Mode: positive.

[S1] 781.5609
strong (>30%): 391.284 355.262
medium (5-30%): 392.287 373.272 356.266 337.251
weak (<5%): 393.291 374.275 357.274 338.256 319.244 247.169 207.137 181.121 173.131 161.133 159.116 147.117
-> Composition C48H77O8+; not identified further. tR 7.6 min.
Peaks:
391.284 C24H39O4+
373.272 C24H37O3+
357.274 C24H37O2+
355.262 C24H35O2+
337.251 C24H33O+

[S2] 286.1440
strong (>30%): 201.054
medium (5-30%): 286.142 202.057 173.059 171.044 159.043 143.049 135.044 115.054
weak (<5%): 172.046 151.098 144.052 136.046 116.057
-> C17H19NO3, seen as [M+H]+. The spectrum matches Piperine, O=C(C=CC=Cc1ccc2c(c1)OCO2)N1CCCCC1 (MSI level 2). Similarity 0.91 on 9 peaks. tR 7.6 min.
Peaks:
286.142 precursor
201.054 C12H9O3+ (piece *C(=O)C=CC=Cc1ccc2c(c1)OCO2)
173.059 C11H9O2+ (piece *C=CC=Cc1ccc2c(c1)OCO2)
171.044 C11H7O2+ (loss of C6H13NO)
159.043 C10H7O2+ (loss of C7H13NO)
143.049 C10H7O+ (loss of C7H13NO2)
135.044 C8H7O2+ (loss of C9H13NO)
115.054 C9H7+ (loss of C8H13NO3)

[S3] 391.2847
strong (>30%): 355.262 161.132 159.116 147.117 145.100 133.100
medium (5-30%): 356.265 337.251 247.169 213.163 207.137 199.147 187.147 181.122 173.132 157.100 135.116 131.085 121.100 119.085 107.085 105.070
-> Composition C24H39O4+; not identified further. May be an in-source fragment. tR 7.6 min.
Peaks:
355.262 C24H35O2+ (loss of 2 H2O)
337.251 C24H33O+ (loss of 3 H2O)
247.169 C16H23O2+ (loss of C8H16O2)
213.163 C16H21+ (loss of C8H18O4)
207.137 C13H19O2+ (loss of C11H20O2)
199.147 C15H19+ (loss of C9H20O4)
187.147 C14H19+
181.122 C11H17O2+
173.132 C13H17+
161.132 C12H17+
159.116 C12H15+
157.100 C12H13+
147.117 C11H15+
145.100 C11H13+
135.116 C10H15+
133.100 C10H13+
131.085 C10H11+
121.100 C9H13+
119.085 C9H11+
107.085 C8H11+
105.070 C8H9+

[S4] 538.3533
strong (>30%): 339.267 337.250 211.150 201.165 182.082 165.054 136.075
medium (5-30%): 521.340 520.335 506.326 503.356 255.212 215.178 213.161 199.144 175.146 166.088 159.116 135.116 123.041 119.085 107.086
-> Composition C33H48NO5+; not identified further. Class: Steroids and steroid derivatives. tR 7.7 min.
Peaks:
506.326 C32H44NO4+ (loss of CH4O)
339.267 C24H35O+ (loss of C9H13NO4)
337.250 C24H33O+
255.212 C19H27+
215.178 C16H23+
175.146 C13H19+
165.054 C9H9O3+
159.116 C12H15+
136.075 C8H10NO+
135.116 C10H15+
119.085 C9H11+
107.086 C8H11+

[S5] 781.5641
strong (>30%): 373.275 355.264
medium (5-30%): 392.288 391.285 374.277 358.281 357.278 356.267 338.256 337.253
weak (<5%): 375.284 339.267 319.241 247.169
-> Composition C48H77O8+; not identified further. tR 7.7 min.
Peaks:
391.285 C24H39O4+
373.275 C24H37O3+
357.278 C24H37O2+
355.264 C24H35O2+
337.253 C24H33O+

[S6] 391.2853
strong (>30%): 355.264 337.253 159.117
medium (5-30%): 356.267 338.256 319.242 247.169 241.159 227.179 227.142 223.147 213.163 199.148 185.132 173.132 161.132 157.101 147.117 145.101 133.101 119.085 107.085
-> Composition C24H39O4+; not identified further. May be an in-source fragment. tR 7.7 min.
Peaks:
355.264 C24H35O2+ (loss of 2 H2O)
337.253 C24H33O+ (loss of 3 H2O)
319.242 C24H31+ (loss of H8O4)
247.169 C16H23O2+ (loss of C8H16O2)
227.179 C17H23+ (loss of C7H16O4)
213.163 C16H21+ (loss of C8H18O4)
199.148 C15H19+ (loss of C9H20O4)
185.132 C14H17+
173.132 C13H17+
161.132 C12H17+
159.117 C12H15+
157.101 C12H13+
147.117 C11H15+
145.101 C11H13+
133.101 C10H13+
119.085 C9H11+
107.085 C8H11+

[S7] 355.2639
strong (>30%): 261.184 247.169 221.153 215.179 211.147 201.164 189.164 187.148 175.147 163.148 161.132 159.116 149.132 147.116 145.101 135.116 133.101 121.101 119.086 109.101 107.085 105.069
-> Composition C24H35O2+; not identified further. Class: Steroids and steroid derivatives. May be an in-source fragment. tR 7.7 min.
Peaks:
261.184 C17H25O2+ (loss of C7H10)
247.169 C16H23O2+ (loss of C8H12)
221.153 C14H21O2+ (loss of C10H14)
215.179 C16H23+ (loss of C8H12O2)
211.147 C16H19+ (loss of C8H16O2)
201.164 C15H21+ (loss of C9H14O2)
189.164 C14H21+ (loss of C10H14O2)
187.148 C14H19+ (loss of C10H16O2)
175.147 C13H19+ (loss of C11H16O2)
163.148 C12H19+ (loss of C12H16O2)
161.132 C12H17+ (loss of C12H18O2)
159.116 C12H15+ (loss of C12H20O2)
149.132 C11H17+
147.116 C11H15+
145.101 C11H13+
135.116 C10H15+
133.101 C10H13+
121.101 C9H13+
119.086 C9H11+
109.101 C8H13+
107.085 C8H11+
105.069 C8H9+

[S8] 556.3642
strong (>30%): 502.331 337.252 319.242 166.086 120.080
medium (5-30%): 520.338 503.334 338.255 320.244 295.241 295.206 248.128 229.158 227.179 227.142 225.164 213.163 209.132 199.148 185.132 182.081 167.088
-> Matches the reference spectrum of Phe-CA. Formula C33H49NO6, ion [M+H]+, structure CC(CCC(=O)NC(Cc1ccccc1)C(=O)O)C1CCC2C3C(O)CC4CC(O)CCC4(C)C3CC(O)C12C. tR 7.7 min.
Peaks:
520.338 C33H46NO4+ (loss of 2 H2O)
502.331 C33H44NO3+ (loss of 3 H2O)
337.252 C24H33O+
319.242 C24H31+
295.241 C22H31+
295.206 C21H27O+
248.128 C14H18NO3+ (piece *C(C)CCC(=O)NC(Cc1ccccc1)C(=O)O)
229.158 C16H21O+
227.179 C17H23+
227.142 C16H19O+
225.164 C17H21+
213.163 C16H21+
209.132 C16H17+
199.148 C15H19+
185.132 C14H17+
166.086 C9H12NO2+ (piece *NC(Cc1ccccc1)C(=O)O)
120.080 C8H10N+ phenylalanine immonium

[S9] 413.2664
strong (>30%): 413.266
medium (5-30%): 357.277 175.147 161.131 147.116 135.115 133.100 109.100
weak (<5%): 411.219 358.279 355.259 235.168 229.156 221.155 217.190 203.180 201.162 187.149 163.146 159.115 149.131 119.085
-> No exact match. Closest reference: Hyodeoxycholic acid, CC(CCC(=O)O)C1CCC2C3CC(O)C4CC(O)CCC4(C)C3CCC12C ([M+Na]+ 415.2819), shifted by -2.0157 (-H2). (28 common, 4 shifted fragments) Likely C24H38O4, observed as [M+Na]+. The link is tentative. tR 7.8 min.
Peaks:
413.266 precursor
221.155 C14H21O2+ (loss of C10H17NaO2)
203.180 C15H23+
187.149 C14H19+
175.147 C13H19+
161.131 C12H17+
149.131 C11H17+
147.116 C11H15+
119.085 C9H11+
109.100 C8H13+

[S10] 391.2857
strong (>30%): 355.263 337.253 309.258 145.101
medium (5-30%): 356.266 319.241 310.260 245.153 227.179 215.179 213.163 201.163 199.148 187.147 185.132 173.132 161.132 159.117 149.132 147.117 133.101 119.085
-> Putatively 12-Ketolithocholic acid (C24H38O4, [M+H]+): C1(=O)CC2C(CCC3CC(O)CCC32C)C2CCC(C(C)CCC(=O)O)C12C. Belongs to Lipids and lipid-like molecules > Steroids and steroid derivatives. tR 7.8 min.
Peaks:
355.263 C24H35O2+ (loss of 2 H2O)
337.253 C24H33O+ (loss of 3 H2O)
319.241 C24H31+ (loss of H8O4)
309.258 C23H33+ (loss of CH6O4)
245.153 C16H21O2+ (loss of C8H18O2)
227.179 C17H23+ (loss of C7H16O4)
215.179 C16H23+ (loss of C8H16O4)
213.163 C16H21+ (loss of C8H18O4)
201.163 C15H21+ (loss of C9H18O4)
199.148 C15H19+ (loss of C9H20O4)
187.147 C14H19+
185.132 C14H17+
173.132 C13H17+
161.132 C12H17+
159.117 C12H15+
149.132 C11H17+
147.117 C11H15+
145.101 C11H13+
133.101 C10H13+
119.085 C9H11+

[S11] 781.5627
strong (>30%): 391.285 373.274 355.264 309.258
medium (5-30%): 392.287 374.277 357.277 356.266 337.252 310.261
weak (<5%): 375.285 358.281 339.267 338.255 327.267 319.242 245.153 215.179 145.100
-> Composition C48H77O8+; not identified further. Class: Steroids and steroid derivatives. tR 7.8 min.
Peaks:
391.285 C24H39O4+
373.274 C24H37O3+
357.277 C24H37O2+
355.264 C24H35O2+
337.252 C24H33O+
309.258 C23H33+

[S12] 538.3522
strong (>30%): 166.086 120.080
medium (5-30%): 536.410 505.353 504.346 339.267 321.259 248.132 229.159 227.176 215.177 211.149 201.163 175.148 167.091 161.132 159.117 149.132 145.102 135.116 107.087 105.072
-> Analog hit: Phenylalanine conjugated chenodeoxycholic acid | CC(CCC(=O)NC(Cc1ccccc1)C(=O)O)C1CCC2C3C(O)CC4CC(O)CCC4(C)C3CCC12C | [M+H]+ | delta -2.0157 | -H2. (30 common, 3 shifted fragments) Formula C33H47NO5, [M+H]+. Reads as two fewer hydrogens (one more ring or double bond). The formula is firmer than the structure. tR 7.8 min.
Peaks:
339.267 C24H35O+ (loss of C9H13NO4)
321.259 C24H33+
229.159 C16H21O+
215.177 C16H23+
201.163 C15H21+
175.148 C13H19+
166.086 C9H12NO2+
161.132 C12H17+
159.117 C12H15+
149.132 C11H17+
145.102 C11H13+
135.116 C10H15+
120.080 C8H10N+

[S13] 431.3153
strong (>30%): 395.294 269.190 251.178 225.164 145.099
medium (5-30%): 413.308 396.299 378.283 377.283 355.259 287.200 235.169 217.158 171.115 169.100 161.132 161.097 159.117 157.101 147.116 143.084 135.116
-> Composition C27H43O4+; not identified further. Class: Steroids and steroid derivatives. tR 7.9 min.
Peaks:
395.294 C27H39O2+ (loss of 2 H2O)
377.283 C27H37O+ (loss of 3 H2O)
355.259 C24H35O2+ (loss of C3H8O2)
287.200 C19H27O2+ (loss of C8H16O2)
269.190 C19H25O+ (loss of C8H18O3)
235.169 C15H23O2+ (loss of C12H20O2)
225.164 C17H21+
217.158 C15H21O+
171.115 C13H15+
169.100 C13H13+
161.132 C12H17+
161.097 C11H13O+
159.117 C12H15+
157.101 C12H13+
147.116 C11H15+
145.099 C11H13+
143.084 C11H11+
135.116 C10H15+

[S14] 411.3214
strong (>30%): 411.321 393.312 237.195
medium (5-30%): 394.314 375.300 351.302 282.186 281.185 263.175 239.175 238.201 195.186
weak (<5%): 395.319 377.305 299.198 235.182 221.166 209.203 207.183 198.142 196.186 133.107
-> Likely formula C23H42N2O4 ([M+H]+, ion C23H43N2O4+). tR 8.1 min.
Peaks:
411.321 precursor
393.312 C23H41N2O3+ (loss of H2O)
375.300 C23H39N2O2+ (loss of 2 H2O)
351.302 C21H39N2O2+ (loss of C2H4O2)
299.198 C15H27N2O4+ (loss of C8H16)
281.185 C15H25N2O3+ (loss of C8H18O)
239.175 C13H23N2O2+ (loss of C10H20O2)
237.195 C14H25N2O+ (loss of C9H18O3)
235.182 C14H23N2O+ (loss of C9H20O3)
207.183 C13H23N2+
195.186 C12H23N2+

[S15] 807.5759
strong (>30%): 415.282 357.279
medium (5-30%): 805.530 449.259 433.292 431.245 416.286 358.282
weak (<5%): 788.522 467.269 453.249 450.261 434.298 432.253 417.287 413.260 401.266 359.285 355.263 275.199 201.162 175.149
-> Composition C48H80NaO8+; not identified further. Class: Steroids and steroid derivatives. tR 8.2 min.
Peaks:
431.245 C25H35O6+
357.279 C24H37O2+

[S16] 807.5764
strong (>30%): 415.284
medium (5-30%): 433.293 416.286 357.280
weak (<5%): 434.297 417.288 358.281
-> Composition C48H80NaO8+; not identified further. Class: Steroids and steroid derivatives. tR 8.3 min.
Peaks:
357.280 C24H37O2+

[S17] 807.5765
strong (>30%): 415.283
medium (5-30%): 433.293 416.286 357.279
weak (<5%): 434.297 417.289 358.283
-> Composition C48H80NaO8+; not identified further. Class: Steroids and steroid derivatives. tR 8.3 min.
Peaks:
357.279 C24H37O2+

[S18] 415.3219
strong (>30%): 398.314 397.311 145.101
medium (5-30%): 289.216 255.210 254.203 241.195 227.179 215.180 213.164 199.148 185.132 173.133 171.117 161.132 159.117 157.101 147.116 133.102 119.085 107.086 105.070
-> Composition C27H43O3+; not identified further. Class: Steroids and steroid derivatives. tR 8.5 min.
Peaks:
397.311 C27H41O2+ (loss of H2O)
289.216 C19H29O2+ (loss of C8H14O)
255.210 C19H27+ (loss of C8H16O3)
241.195 C18H25+ (loss of C9H18O3)
227.179 C17H23+ (loss of C10H20O3)
215.180 C16H23+
213.164 C16H21+
199.148 C15H19+
185.132 C14H17+
173.133 C13H17+
171.117 C13H15+
161.132 C12H17+
159.117 C12H15+
157.101 C12H13+
147.116 C11H15+
145.101 C11H13+
133.102 C10H13+
119.085 C9H11+
107.086 C8H11+
105.070 C8H9+

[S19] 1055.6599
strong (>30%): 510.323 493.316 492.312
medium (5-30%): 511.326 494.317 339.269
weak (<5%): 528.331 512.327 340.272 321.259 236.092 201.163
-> Composition C62H91N2O12+; not identified further. tR 8.6 min.
Peaks:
339.269 C24H35O+

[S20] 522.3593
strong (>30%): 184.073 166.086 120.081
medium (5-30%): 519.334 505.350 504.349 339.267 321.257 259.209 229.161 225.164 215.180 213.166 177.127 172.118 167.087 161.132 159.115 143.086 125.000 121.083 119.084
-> The ion is best explained as C33H48NO4+. tR 8.6 min.
Peaks:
504.349 C33H46NO3+ (loss of H2O)
339.267 C24H35O+ (loss of C9H13NO3)
321.257 C24H33+
225.164 C17H21+
215.180 C16H23+
177.127 C12H17O+
166.086 C9H12NO2+
161.132 C12H17+
159.115 C12H15+
143.086 C11H11+
120.081 C8H10N+
119.084 C9H11+

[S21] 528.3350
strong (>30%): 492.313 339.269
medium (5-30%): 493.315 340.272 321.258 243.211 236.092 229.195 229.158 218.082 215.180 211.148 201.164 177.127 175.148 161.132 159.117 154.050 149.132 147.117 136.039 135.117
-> Composition C31H46NO6+; not identified further. Class: Steroids and steroid derivatives. tR 8.7 min.
Peaks:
492.313 C31H42NO4+ (loss of 2 H2O)
339.269 C24H35O+ (loss of C7H11NO5)
321.258 C24H33+
243.211 C18H27+
236.092 C12H14NO4+
229.195 C17H25+
229.158 C16H21O+
218.082 C12H12NO3+
215.180 C16H23+
211.148 C16H19+
201.164 C15H21+
177.127 C12H17O+
175.148 C13H19+
161.132 C12H17+
159.117 C12H15+
154.050 C7H8NO3+
149.132 C11H17+
147.117 C11H15+
136.039 C7H6NO2+
135.117 C10H15+

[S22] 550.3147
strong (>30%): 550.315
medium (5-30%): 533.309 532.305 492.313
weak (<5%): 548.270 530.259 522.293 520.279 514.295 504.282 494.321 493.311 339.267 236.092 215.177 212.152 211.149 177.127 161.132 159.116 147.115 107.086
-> Likely formula C31H45NO6 ([M+Na]+, ion C31H45NNaO6+). Class: Steroids and steroid derivatives. tR 8.7 min.
Chance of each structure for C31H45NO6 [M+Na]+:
CC(CCC(=O)Nc1ccc(O)c(C(=O)O)c1)C1CCC2C3CCC4CC(O)CCC4(C)C3CC(O)C12C (in silico) 0.15
CC(CCC(=O)Nc1ccc(O)c(C(=O)O)c1)C1CCC2C3C(O)CC4CC(O)CCC4(C)C3CCC12C 0.05
none of these 0.80
Peaks:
550.315 precursor
532.305 C31H43NNaO5+ (loss of H2O)
492.313 C31H42NO4+ (loss of H3NaO2)
236.092 C12H14NO4+
211.149 C16H19+
177.127 C12H17O+
161.132 C12H17+
159.116 C12H15+
107.086 C8H11+

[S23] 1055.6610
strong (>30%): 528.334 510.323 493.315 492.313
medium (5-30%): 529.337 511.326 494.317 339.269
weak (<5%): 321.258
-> Composition C62H91N2O12+; not identified further. tR 8.7 min.
Peaks:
339.269 C24H35O+

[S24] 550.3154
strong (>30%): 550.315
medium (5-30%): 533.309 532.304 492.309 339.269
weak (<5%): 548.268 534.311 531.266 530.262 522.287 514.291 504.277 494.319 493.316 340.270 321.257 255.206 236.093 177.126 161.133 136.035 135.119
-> Likely formula C31H45NO6 ([M+Na]+, ion C31H45NNaO6+). Class: Steroids and steroid derivatives. tR 8.7 min.
Chance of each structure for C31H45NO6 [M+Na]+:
CC(CCC(=O)Nc1ccc(O)c(C(=O)O)c1)C1CCC2C3CCC4CC(O)CCC4(C)C3CC(O)C12C (in silico) 0.15
CC(CCC(=O)Nc1ccc(O)c(C(=O)O)c1)C1CCC2C3C(O)CC4CC(O)CCC4(C)C3CCC12C 0.05
none of these 0.80
Peaks:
550.315 precursor
532.304 C31H43NNaO5+ (loss of H2O)
339.269 C24H35O+
236.093 C12H14NO4+
161.133 C12H17+
136.035 C5H7NNaO2+

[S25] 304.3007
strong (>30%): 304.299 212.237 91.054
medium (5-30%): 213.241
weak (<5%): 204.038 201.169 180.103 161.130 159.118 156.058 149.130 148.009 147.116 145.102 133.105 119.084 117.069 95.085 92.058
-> Benzododecinium, CCCCCCCCCCCC[N+](C)(C)Cc1ccccc1 or a close isomer (C21H38N, [M]+). Class: Benzene and substituted derivatives. tR 8.8 min.
Chance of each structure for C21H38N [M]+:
Benzododecinium, CCCCCCCCCCCC[N+](C)(C)Cc1ccccc1 0.94
none of these 0.06
Peaks:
304.299 precursor
212.237 C14H30N+ (loss of C7H8)
91.054 C7H7+

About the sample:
Organisms in the study include: Homo sapiens, Rattus norvegicus
Instrument: maXis
Preparation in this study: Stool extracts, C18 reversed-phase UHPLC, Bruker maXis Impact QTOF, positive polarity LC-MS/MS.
Material: stool
Method: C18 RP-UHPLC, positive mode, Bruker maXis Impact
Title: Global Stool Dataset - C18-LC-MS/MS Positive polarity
